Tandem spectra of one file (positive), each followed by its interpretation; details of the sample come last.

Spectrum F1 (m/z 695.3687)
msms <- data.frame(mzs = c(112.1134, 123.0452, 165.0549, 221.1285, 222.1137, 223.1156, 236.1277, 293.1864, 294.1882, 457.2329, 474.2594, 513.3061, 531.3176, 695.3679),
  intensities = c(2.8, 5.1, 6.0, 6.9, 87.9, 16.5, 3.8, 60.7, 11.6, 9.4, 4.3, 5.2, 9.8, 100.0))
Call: Ion C37H51N4O9+, likely [M+H]+ of C37H50N4O9; structure open. (p = 0.99). tR 2.7 min.
Structure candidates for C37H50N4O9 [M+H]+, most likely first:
19% NCCCN(CCCCN(CCCNC(=O)CCc1ccc(O)c(O)c1)C(=O)CCc1ccc(O)c(O)c1)C(=O)CCc1ccc(O)c(O)c1
19% O=C(CCc1ccc(O)c(O)c1)NCCCNCCCCN(CCCNC(=O)CCc1ccc(O)c(O)c1)C(=O)CCc1ccc(O)c(O)c1 (in silico)
62% other
Peaks:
123.0452: C7H7O2+
165.0549: C9H9O3+
221.1285: C12H17N2O2+
222.1137: C12H16NO3+
236.1277: C13H18NO3+
293.1864: C16H25N2O3+
474.2594: C25H36N3O6+
695.3679: precursor

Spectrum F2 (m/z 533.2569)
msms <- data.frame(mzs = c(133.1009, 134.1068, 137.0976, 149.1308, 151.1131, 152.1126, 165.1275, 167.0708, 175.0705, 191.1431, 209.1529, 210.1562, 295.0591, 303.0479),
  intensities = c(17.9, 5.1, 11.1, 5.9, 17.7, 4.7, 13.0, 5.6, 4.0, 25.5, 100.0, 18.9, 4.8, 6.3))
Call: Ion C25H41O12+, likely [M+H]+ of C25H40O12; structure open. (p = 0.97). tR 2.7 min.
Peaks:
133.1009: C10H13+
151.1131: C10H15O+
165.1275: C11H17O+
167.0708: C9H11O3+
191.1431: C13H19O+
209.1529: C13H21O2+

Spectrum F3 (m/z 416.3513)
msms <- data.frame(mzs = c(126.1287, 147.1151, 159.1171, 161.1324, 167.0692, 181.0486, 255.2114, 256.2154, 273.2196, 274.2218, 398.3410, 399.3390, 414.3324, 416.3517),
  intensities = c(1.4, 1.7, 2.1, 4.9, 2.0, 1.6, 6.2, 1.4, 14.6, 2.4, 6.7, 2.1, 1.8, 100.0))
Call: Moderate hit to Tomatidine, CC1CCC2(NC1)OC1CC3C4CCC5CC(O)CCC5(C)C4CCC3(C)C1C2C; C27H45NO2 as [M+H]+. The formula is firmer than the structure. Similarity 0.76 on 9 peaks. tR 3.2 min.
Peaks:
126.1287: C8H16N+
159.1171: C12H15+
161.1324: C12H17+
255.2114: C19H27+
273.2196: C19H29O+
398.3410: C27H44NO+
416.3517: precursor

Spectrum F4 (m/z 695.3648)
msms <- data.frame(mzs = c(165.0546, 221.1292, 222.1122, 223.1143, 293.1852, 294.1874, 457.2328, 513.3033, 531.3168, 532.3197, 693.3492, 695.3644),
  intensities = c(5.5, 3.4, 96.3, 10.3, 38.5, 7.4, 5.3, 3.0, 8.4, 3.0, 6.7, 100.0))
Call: Ion C37H51N4O9+, likely [M+H]+ of C37H50N4O9; structure open. (p = 0.98). tR 2.6 min.
Structure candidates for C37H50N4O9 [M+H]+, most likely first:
19% NCCCN(CCCCN(CCCNC(=O)CCc1ccc(O)c(O)c1)C(=O)CCc1ccc(O)c(O)c1)C(=O)CCc1ccc(O)c(O)c1
19% O=C(CCc1ccc(O)c(O)c1)NCCCNCCCCN(CCCNC(=O)CCc1ccc(O)c(O)c1)C(=O)CCc1ccc(O)c(O)c1 (in silico)
62% other
Peaks:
165.0546: C9H9O3+
222.1122: C12H16NO3+
293.1852: C16H25N2O3+
531.3168: C28H43N4O6+
695.3644: precursor

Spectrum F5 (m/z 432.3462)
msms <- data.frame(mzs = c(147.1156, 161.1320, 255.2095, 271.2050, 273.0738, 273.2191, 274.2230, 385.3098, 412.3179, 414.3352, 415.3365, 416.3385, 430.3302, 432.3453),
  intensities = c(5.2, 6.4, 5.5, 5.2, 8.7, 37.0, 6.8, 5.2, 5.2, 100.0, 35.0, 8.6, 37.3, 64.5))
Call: Ion C27H46NO3+, likely [M+H]+ of C27H45NO3; structure open. (p = 0.97). tR 3.0 min.
Structure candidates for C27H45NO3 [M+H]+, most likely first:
18% CC1CNC2(OC3CC4C5CCC6CC(O)CCC6(C)C5CCC4(C)C3C2C)C(O)C1
9% Peimine, CC1CCC2N(C1)CC1C3CC4C(CC(O)C5CC(O)CCC54C)C3CCC1C2(C)O
9% CC1CNC2C(C)C3C(CC4C5CCC6CC(O)CCC6(C)C5CCC43C)OC2(O)C1
4% CC1CNC2(CC1O)OC1CC3C4CCC5CC(O)CCC5(C)C4CCC3(C)C1C2C
60% other
Peaks:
147.1156: C11H15+
161.1320: C12H17+
255.2095: C19H27+
271.2050: C19H27O+
273.2191: C19H29O+
385.3098: C26H41O2+
414.3352: C27H44NO2+
432.3453: precursor

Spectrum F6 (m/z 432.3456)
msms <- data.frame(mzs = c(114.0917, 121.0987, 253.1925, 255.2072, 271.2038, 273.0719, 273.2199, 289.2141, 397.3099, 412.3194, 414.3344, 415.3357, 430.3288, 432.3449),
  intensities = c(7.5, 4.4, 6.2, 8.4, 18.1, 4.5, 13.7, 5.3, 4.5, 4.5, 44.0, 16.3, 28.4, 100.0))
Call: Ion C27H46NO3+, likely [M+H]+ of C27H45NO3; structure open. Likely class: Steroids and steroid derivatives. (p = 0.97). tR 3.1 min.
Structure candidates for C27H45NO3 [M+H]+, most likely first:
8% CC1CCC2(NC1)OC1CC3C4C(O)CC5CC(O)CCC5(C)C4CCC3(C)C1C2C
5% CC1CCC2(NC1)OC1CC3C4CCC5CC(O)CCC5(C)C4(O)CCC3(C)C1C2C
87% other
Peaks:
114.0917: C6H12NO+
271.2038: C19H27O+
273.2199: C19H29O+
289.2141: C19H29O2+
397.3099: C27H41O2+
414.3344: C27H44NO2+
432.3449: precursor

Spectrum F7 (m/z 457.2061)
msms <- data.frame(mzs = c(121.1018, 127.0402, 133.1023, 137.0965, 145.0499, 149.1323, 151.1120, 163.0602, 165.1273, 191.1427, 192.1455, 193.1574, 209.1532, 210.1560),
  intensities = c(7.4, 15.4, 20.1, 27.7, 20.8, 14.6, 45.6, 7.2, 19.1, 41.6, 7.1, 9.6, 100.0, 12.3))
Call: Ion C22H33O10+, likely [M+H]+ of C22H32O10; structure open. (p = 0.91). tR 3.2 min.
Structure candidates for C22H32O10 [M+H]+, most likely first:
19% CC1=CC(=O)CC(C)(C)C1C=CC(C)OC1OC(COC(=O)CC(=O)O)C(O)C(O)C1O (in silico)
81% other
Peaks:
121.1018: C9H13+
127.0402: C6H7O3+
133.1023: C10H13+
137.0965: C9H13O+
145.0499: C6H9O4+
149.1323: C11H17+
151.1120: C10H15O+
163.0602: C6H11O5+
165.1273: C11H17O+
191.1427: C13H19O+
193.1574: C13H21O+
209.1532: C13H21O2+

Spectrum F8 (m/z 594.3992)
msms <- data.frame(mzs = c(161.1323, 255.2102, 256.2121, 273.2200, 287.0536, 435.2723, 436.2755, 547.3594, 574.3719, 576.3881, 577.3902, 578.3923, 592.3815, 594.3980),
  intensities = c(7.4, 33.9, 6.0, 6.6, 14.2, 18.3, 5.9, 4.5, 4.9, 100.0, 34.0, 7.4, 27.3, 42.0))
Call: Ion C33H56NO8+, likely [M+H]+ of C33H55NO8; structure open. (p = 0.92). tR 3.1 min.
Structure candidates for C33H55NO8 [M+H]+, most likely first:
18% CC1CNC2(OC3CC4C5CCC6CC(OC7OC(CO)C(O)C(O)C7O)CCC6(C)C5CCC4(C)C3C2C)C(O)C1 (in silico)
82% other
Peaks:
161.1323: C12H17+
255.2102: C19H27+
273.2200: C19H29O+
287.0536: C15H11O6+
435.2723: C25H39O6+
547.3594: C32H51O7+
576.3881: C33H54NO7+
594.3980: precursor

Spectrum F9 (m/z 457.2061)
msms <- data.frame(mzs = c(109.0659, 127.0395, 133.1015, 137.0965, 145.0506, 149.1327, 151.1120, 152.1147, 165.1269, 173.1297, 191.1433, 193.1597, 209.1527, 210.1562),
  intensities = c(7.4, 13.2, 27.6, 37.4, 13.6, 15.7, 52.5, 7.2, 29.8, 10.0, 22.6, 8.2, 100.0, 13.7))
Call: Ion C22H33O10+, likely [M+H]+ of C22H32O10; structure open. (p = 0.95). tR 3.2 min.
Structure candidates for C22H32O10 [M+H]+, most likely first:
15% CC1=CC(=O)CC(C)(C)C1C=CC(C)OC1OC(COC(=O)CC(=O)O)C(O)C(O)C1O (in silico)
85% other
Peaks:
109.0659: C7H9O+
127.0395: C6H7O3+
133.1015: C10H13+
137.0965: C9H13O+
145.0506: C6H9O4+
149.1327: C11H17+
151.1120: C10H15O+
165.1269: C11H17O+
191.1433: C13H19O+
193.1597: C13H21O+
209.1527: C13H21O2+

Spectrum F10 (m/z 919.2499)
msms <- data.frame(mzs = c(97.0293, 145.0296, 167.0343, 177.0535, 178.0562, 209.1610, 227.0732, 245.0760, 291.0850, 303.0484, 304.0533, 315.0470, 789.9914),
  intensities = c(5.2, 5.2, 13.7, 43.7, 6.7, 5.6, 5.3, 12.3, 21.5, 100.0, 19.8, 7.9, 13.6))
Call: The ion is C42H47O23+. (p = 1.00). tR 3.1 min.
Peaks:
97.0293: C5H5O2+
145.0296: C9H5O2+
167.0343: C8H7O4+
177.0535: C10H9O3+
291.0850: C15H15O6+
303.0484: C15H11O7+

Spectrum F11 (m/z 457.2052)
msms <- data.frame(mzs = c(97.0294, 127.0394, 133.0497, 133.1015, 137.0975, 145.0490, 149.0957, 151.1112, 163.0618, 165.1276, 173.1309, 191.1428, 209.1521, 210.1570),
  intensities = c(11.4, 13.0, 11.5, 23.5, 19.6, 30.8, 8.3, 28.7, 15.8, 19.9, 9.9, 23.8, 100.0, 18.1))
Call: Ion C22H33O10+, likely [M+H]+ of C22H32O10; structure open. (p = 0.93). tR 3.1 min.
Structure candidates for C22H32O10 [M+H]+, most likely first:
15% CC1=CC(=O)CC(C)(C)C1C=CC(C)OC1OC(COC(=O)CC(=O)O)C(O)C(O)C1O (in silico)
85% other
Peaks:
97.0294: C5H5O2+
127.0394: C6H7O3+
133.0497: C5H9O4+
133.1015: C10H13+
145.0490: C6H9O4+
149.0957: C10H13O+
151.1112: C10H15O+
165.1276: C11H17O+
191.1428: C13H19O+
209.1521: C13H21O2+

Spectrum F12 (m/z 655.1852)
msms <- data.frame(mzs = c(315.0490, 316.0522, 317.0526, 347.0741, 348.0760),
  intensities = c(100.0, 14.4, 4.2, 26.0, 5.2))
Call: The ion is C29H35O17+. (p = 1.00). tR 2.9 min.
Peaks:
315.0490: C16H11O7+
347.0741: C17H15O8+

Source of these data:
Organism: Solanum lycopersicum
Mass spectrometer: maXis
Material: petiole
Method: maXis QTOF, C18, positive mode
Dataset: 3D Nightshade MaXis
